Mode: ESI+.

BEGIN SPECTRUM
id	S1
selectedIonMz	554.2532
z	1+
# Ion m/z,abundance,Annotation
108.0438,17,C6H6NO+
120.0805,12,C8H10N+
156.0106,23,C6H6NO2S+
254.1020,24,C12H16NO5+
270.0964,11,C12H16NO6+
286.0905,11,C12H16NO7+
318.0634,100,C12H16NO7S+
319.0678,16,
392.1993,20,
554.2520,47,precursor
END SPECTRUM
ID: Ion C26H40N3O8S+, likely [M+H]+ of C26H39N3O8S; structure open. Confidence 0.91. RT = 3.4 min.
Chance of each structure for C26H39N3O8S [M+H]+: CC(C)CN(CC(O)C(N)Cc1ccccc1)S(=O)(=O)c1ccc(NC2OC(CO)C(O)C(O)C2O)cc1 (in silico), p=0.23; something else, p=0.77

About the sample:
Organism: Homo sapiens
Instrument: maXis
Preparation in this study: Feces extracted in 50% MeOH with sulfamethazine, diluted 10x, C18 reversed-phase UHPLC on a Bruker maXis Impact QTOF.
Method: C18 RP-UHPLC, Bruker maXis Impact
Treatment: no buffer
Clinical group: HIV infection with opioid and methamphetamine addiction
Extract: 50% methanol
Material: feces
Title: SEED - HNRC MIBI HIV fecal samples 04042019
